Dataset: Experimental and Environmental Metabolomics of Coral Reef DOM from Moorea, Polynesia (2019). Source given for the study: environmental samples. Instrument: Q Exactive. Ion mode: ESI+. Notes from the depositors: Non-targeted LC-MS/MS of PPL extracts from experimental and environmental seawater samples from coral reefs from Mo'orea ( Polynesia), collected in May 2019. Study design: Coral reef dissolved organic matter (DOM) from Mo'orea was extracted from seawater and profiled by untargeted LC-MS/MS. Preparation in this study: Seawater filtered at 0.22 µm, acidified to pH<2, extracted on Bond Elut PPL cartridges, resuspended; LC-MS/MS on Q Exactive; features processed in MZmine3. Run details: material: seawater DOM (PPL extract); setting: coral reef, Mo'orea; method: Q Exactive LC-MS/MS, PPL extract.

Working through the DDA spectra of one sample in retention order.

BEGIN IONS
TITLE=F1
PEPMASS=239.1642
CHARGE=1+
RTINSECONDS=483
105.0336 999 C7H5O+
135.1169 88 C10H15+
153.0912 196 C9H13O2+ (C5H10O lost)
161.1326 133 C12H17+ (C2H6O3 lost)
163.0755 912
175.1483 111 C13H19+ (CH2O2 + H2O lost)
179.1431 78 C12H19O+ (C2H4O2 lost)
193.1588 117 C13H21O+ (CH2O2 lost)
203.1433 165 C14H19O+ (2 H2O lost)
221.1539 586 C14H21O2+ (H2O lost)
END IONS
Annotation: Likely formula C14H22O3 ([M+H]+, ion C14H23O3+). Estimated probability 0.74.

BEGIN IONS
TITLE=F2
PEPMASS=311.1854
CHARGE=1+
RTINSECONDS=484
93.0699 261 C7H9+
97.0648 407 C6H9O+
109.0649 234 C7H9O+
109.1012 841 C8H13+
111.0805 439 C7H11O+
139.0754 999 C8H11O2+
157.0861 885 C8H13O3+
173.1179 235 C9H17O3+
200.1363 599
311.1851 433 precursor
END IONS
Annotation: Ion formula C17H27O5+; adduct and structure open. Estimated probability 0.99.

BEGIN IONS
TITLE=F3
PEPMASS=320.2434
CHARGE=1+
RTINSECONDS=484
95.0857 425 C7H11+
97.0649 394 C6H9O+
99.0442 591 C5H7O2+
109.1012 440 C8H13+
139.0753 999 C8H11O2+
169.1225 747 C10H17O2+
199.1329 396
257.1544 563
285.1495 608
303.1596 893
END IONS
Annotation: Ion formula C16H34NO5+; adduct and structure open. This ion alone may not settle the call. Estimated probability 0.92.

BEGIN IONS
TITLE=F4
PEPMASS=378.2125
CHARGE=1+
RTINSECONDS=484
101.0598 111 C5H9O2+
111.0442 559 C6H7O2+
115.0755 245 C6H11O2+
129.0547 425 C6H9O3+
143.0704 612 C7H11O3+
147.0653 151 C6H11O4+
161.0811 800 C7H13O4+
183.1018 158 C10H15O3+
201.1123 367 C10H17O4+
215.1281 999 C11H19O4+
END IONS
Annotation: Likely formula C17H28O8 ([M+NH4]+, ion C17H32NO8+). Estimated probability 1.00.
Structure candidates for C17H28O8 [M+NH4]+, most likely first: COC(=O)CCCCC(=O)OCCCCOC(=O)CCCCC(=O)O (in silico) (0.07) | O=C(O)CCCCCC(=O)OCCCCOC(=O)CCCCC(=O)O (in silico) (0.04) | something else (0.89)

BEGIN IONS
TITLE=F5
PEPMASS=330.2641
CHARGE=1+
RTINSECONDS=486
95.0856 232 C7H11+
119.0856 274 C9H11+
157.1014 231 C12H13+
159.1169 836 C12H15+
161.0963 214 C11H13O+
173.1326 636 C13H17+
199.1482 590 C15H19+
217.1590 815 C15H21O+
235.1695 999 C15H23O2+ (C3H13NO2 lost)
253.1801 366 C15H25O3+ (C3H11NO lost)
END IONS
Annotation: Likely formula C18H32O4 ([M+NH4]+, ion C18H36NO4+). Estimated probability 0.90.

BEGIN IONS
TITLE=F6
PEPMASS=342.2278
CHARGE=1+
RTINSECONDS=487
95.0856 164 C7H11+
97.1013 112 C7H13+
125.0962 81 C8H13O+
132.0446 79 C8H6NO+
140.1071 999 C8H14NO+
158.1178 487 C8H16NO2+
172.1334 267 C9H18NO2+
182.1541 179 C11H20NO+
200.1647 138 C11H22NO2+
324.2173 61 C18H30NO4+ (H2O lost)
END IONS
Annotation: Ion formula C18H32NO5+; adduct and structure open. Estimated probability 1.00.

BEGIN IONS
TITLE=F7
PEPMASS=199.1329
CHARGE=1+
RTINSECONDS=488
81.0701 57 C6H9+
83.0857 43 C6H11+
93.0700 44 C7H9+
95.0856 41 C7H11+
109.1013 324 C8H13+ (C3H6O3 lost)
119.0856 36 C9H11+ (C2H8O3 lost)
157.1015 96
158.1541 62
182.1541 33
199.1327 999 precursor
END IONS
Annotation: Ion formula C11H19O3+; adduct and structure open. Estimated probability 1.00. May be an in-source fragment of F3.

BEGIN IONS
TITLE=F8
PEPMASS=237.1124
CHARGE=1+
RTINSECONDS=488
75.0444 85 C3H7O2+
87.0806 45 C5H11O+
95.0492 35
97.0649 503 C6H9O+
105.0336 546 C7H5O+
115.0754 999 C6H11O2+
163.0755 324 C10H11O2+ (C3H6O2 lost)
163.0955 59
219.1378 40
219.1587 90
END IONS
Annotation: Likely formula C13H16O4 ([M+H]+, ion C13H17O4+). Estimated probability 0.95.
